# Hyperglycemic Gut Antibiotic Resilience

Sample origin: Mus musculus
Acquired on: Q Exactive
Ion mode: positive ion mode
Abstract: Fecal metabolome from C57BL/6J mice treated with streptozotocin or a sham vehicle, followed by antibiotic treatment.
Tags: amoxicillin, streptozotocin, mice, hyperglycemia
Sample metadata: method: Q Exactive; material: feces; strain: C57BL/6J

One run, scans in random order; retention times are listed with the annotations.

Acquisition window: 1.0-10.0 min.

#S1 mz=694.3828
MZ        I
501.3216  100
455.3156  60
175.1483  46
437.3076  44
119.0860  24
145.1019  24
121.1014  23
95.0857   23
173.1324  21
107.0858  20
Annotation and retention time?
Likely formula C36H52O12 ([M+NH4]+, ion C36H56NO12+). Estimated probability 0.99. Retention 333 s.

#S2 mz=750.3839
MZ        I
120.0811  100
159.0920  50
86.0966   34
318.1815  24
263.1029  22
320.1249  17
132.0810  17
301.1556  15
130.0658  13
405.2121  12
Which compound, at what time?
Likely formula C38H51N7O9 ([M+H]+, ion C38H52N7O9+). Likely class: Polypeptides. Estimated probability 0.94. Retention 297 s.

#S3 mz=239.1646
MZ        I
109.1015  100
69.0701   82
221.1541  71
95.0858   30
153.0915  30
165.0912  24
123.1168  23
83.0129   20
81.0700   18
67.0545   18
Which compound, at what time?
Ion formula C14H23O3+; adduct and structure open. Estimated probability 1.00. Retention 362 s.

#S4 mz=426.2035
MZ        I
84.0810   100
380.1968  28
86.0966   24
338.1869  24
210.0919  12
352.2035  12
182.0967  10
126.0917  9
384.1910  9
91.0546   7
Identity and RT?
Ion formula C23H28N3O5+; adduct and structure open. Estimated probability 0.97. Retention 306 s.

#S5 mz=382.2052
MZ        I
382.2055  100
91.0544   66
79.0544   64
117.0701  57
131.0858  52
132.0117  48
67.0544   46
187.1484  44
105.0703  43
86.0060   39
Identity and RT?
Likely formula C20H31NO4S ([M+H]+, ion C20H32NO4S+). Likely class: Carboxylic acids and derivatives. Estimated probability 0.77. Retention 357 s.

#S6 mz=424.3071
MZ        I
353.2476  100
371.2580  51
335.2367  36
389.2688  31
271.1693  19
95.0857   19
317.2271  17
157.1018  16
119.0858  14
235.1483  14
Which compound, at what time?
Ion formula C24H42NO5+; adduct and structure open. Likely class: Steroids and steroid derivatives. Estimated probability 1.00. Retention 342 s.

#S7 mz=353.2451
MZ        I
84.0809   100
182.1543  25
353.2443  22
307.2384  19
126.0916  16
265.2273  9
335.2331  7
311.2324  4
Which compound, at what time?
Tentative composition C19H33N2O4+. Estimated probability 0.78. Retention 345 s.

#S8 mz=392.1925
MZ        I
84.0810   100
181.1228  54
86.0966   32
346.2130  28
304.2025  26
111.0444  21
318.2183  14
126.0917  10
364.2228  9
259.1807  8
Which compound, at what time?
Ion formula C17H30NO9+; adduct and structure open. Estimated probability 0.97. Retention 305 s.

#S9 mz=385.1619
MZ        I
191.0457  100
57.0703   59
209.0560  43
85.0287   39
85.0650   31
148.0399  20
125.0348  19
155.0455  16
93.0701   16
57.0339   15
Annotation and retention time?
Likely formula C17H24N2O8 ([M+H]+, ion C17H25N2O8+). Estimated probability 0.91. Retention 306 s.

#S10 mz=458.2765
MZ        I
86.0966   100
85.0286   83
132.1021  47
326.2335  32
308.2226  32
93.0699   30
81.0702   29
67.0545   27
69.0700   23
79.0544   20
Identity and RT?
Ion formula C23H40NO8+; adduct and structure open. Likely class: Carboxylic acids and derivatives. Estimated probability 0.98. Retention 321 s.

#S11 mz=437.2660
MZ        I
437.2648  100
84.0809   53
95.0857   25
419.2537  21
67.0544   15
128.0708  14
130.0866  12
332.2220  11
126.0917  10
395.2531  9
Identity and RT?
Tentative composition C23H37N2O6+. Estimated probability 0.83. Retention 313 s.

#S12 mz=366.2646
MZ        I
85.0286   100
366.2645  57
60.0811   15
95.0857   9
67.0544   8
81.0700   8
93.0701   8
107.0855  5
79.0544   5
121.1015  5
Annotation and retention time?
Level 3: CAR 14:3 | C21H35NO4 | [M+H]+. Retention 347 s.

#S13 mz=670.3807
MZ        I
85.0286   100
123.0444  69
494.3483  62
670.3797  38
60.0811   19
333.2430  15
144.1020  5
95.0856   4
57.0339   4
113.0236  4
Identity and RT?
Likely formula C34H55NO12 ([M+H]+, ion C34H56NO12+). Likely class: Fatty Acyls. Estimated probability 0.92. Retention 330 s.
Ranked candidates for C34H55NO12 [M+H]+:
- C[N+](C)(C)CC(CC(=O)[O-])OC(=O)CCCCCCCCCCCCCCc1cc(O)cc(OC2OC(C(=O)O)C(O)C(O)C2O)c1 (in silico) (22%)
- none of these (78%)

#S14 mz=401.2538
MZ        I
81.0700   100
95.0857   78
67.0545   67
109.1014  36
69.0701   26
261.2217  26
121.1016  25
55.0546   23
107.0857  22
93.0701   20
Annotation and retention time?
Level 4: C21H36O7 | [M+H]+. Retention 328 s.

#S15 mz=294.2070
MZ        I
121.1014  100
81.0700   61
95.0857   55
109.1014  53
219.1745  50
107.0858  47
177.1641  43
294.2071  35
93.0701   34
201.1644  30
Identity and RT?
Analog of FA 18:3 amide of glycine; mass difference -42.0470, -C3H6. Ion C17H28NO3+, neutral C17H27NO3. Most simply C3H6 fewer (shorter chain), position undetermined. Treat the relationship as a lead only. Retention 345 s.

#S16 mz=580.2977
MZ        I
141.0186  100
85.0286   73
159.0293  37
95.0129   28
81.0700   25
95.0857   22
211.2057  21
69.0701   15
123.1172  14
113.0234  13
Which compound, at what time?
Likely formula C26H42O13 ([M+NH4]+, ion C26H46NO13+). Estimated probability 0.96. Retention 350 s.

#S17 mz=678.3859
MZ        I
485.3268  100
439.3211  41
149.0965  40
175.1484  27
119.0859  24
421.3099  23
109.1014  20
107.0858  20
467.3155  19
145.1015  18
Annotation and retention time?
Likely formula C36H52O11 ([M+NH4]+, ion C36H56NO11+). Estimated probability 0.96. Retention 347 s.

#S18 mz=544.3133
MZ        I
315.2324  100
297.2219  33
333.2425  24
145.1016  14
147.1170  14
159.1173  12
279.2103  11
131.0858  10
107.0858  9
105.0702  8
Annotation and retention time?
Likely formula C27H42O10 ([M+NH4]+, ion C27H46NO10+). Estimated probability 0.99. Retention 302 s.

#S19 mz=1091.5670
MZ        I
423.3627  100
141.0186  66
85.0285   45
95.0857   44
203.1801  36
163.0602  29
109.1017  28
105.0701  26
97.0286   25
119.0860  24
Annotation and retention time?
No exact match. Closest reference: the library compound, CC1(C)CC2C3=CCC4C5(C)CCC(OC6OC(C(=O)O)C(O)C(O)C6OC6OC(CO)C(O)C(O)C6O)C(C)(CO)C5CCC4(C)C3(C)CCC2(C)C(OC2OCC(O)C(OC3OC(CO)C(O)C(O)C3O)C2O)C1O ([M+H]+ 1107.5582), shifted by -15.9949 (-O). Formula C53H86O23, [M+H]+. Probably one oxygen fewer (a deoxy form); the site is not known. The formula is firmer than the structure. Retention 301 s.

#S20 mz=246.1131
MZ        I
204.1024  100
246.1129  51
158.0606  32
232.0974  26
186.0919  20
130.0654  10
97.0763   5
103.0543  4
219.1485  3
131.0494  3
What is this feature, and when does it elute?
Ion formula C14H16NO3+; adduct and structure open. Likely class: Quinolines and derivatives. Estimated probability 0.99. Retention 362 s.

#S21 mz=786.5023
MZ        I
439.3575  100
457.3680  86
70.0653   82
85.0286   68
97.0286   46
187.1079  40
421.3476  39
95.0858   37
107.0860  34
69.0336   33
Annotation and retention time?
Ion formula C41H72NO13+; adduct and structure open. Likely class: Prenol lipids. Estimated probability 0.98. Retention 335 s.

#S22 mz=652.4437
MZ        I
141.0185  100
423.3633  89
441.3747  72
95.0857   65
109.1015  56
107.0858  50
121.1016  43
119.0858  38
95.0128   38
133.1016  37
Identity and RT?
Likely formula C36H58O9 ([M+NH4]+, ion C36H62NO9+). Estimated probability 0.95. Retention 365 s.

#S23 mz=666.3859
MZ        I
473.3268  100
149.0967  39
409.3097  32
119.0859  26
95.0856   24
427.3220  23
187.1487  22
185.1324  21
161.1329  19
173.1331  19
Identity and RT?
Likely formula C35H52O11 ([M+NH4]+, ion C35H56NO11+). Estimated probability 0.96. Retention 326 s.

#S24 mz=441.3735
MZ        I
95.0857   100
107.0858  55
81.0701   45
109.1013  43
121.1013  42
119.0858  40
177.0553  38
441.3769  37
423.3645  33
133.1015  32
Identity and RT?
Ion formula C30H49O2+; adduct and structure open. Likely class: Prenol lipids. Estimated probability 1.00. Retention 359 s.

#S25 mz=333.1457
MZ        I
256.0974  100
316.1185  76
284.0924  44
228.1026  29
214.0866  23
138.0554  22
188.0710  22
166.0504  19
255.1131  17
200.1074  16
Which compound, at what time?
Ion formula C17H21N2O5+; adduct and structure open. Estimated probability 0.98. Retention 319 s.

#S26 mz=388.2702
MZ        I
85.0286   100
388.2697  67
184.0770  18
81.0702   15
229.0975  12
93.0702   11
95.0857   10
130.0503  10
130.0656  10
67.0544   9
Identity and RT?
[M+H]+ of CAR 13:1;O2, C20H37NO6 (rule-based lipid annotation). Retention 300 s.

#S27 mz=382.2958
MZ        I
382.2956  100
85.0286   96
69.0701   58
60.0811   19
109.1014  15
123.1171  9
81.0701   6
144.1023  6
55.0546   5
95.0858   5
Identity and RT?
acylcarnitine; CAR 15:2; C22H39NO4; [M+H]+. The chain is known only by its carbons and double bonds. Retention 365 s.

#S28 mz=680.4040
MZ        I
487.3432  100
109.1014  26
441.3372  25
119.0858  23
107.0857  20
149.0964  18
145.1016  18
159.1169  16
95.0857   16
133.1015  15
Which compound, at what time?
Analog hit: 3-(Hexopyranosyloxy)-2,6,23-trihydroxyolean-12-en-28-oic acid | CC1(C)CCC2(C(=O)O)CCC3(C)C(=CCC4C5(C)CC(O)C(OC6OC(CO)C(O)C(O)C6O)C(C)(CO)C5C(O)CC43C)C2C1 | [M+NH4]+ | delta -4.0313 | -H4. Likely C36H54O11, observed as [M+NH4]+. The scaffold is a hypothesis. Retention 327 s.

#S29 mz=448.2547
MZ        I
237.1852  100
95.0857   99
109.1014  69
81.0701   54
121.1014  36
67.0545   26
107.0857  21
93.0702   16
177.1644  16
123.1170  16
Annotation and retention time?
Likely formula C21H34O9 ([M+NH4]+, ion C21H38NO9+). Estimated probability 0.97. Retention 323 s.

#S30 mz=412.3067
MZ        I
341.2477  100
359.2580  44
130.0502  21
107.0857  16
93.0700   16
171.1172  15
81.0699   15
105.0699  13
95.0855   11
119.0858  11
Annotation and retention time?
Ion formula C23H42NO5+; adduct and structure open. Likely class: Steroids and steroid derivatives. Estimated probability 1.00. Retention 340 s.

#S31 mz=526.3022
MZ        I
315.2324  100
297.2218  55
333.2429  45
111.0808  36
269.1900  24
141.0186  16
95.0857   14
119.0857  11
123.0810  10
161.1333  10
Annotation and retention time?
Likely formula C27H40O9 ([M+NH4]+, ion C27H44NO9+). Likely class: Steroids and steroid derivatives. Estimated probability 0.98. Retention 312 s.

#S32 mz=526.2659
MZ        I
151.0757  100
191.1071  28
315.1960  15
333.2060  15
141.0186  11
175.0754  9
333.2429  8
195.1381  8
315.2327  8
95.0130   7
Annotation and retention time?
Likely formula C26H36O10 ([M+NH4]+, ion C26H40NO10+). Likely class: Organooxygen compounds. Estimated probability 0.97. Retention 341 s.

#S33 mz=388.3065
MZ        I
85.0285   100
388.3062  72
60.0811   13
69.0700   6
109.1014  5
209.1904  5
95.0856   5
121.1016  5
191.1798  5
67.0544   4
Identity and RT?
Fragments are those of a acylcarnitine. Mass fits CAR 14:0;O, C21H41NO5, as [M+H]+. The places of the oxygens and of any double bond are not determined. Retention 346 s.

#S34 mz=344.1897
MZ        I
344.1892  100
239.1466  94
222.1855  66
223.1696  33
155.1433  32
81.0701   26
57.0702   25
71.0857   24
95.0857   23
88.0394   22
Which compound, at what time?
Likely formula C17H29NO4S ([M+H]+, ion C17H30NO4S+). Likely class: Carboxylic acids and derivatives. Estimated probability 0.77. Retention 347 s.

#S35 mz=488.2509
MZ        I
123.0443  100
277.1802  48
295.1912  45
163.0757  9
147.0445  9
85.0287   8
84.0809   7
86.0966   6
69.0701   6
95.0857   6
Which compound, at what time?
Likely formula C23H34O10 ([M+NH4]+, ion C23H38NO10+). Estimated probability 0.98. Retention 322 s.
Ranked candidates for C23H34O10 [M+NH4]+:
- O=C(O)CCCCCCCCCCc1cc(O)cc(OC2OC(C(=O)O)C(O)C(O)C2O)c1 (in silico) (11%)
- none of these (89%)
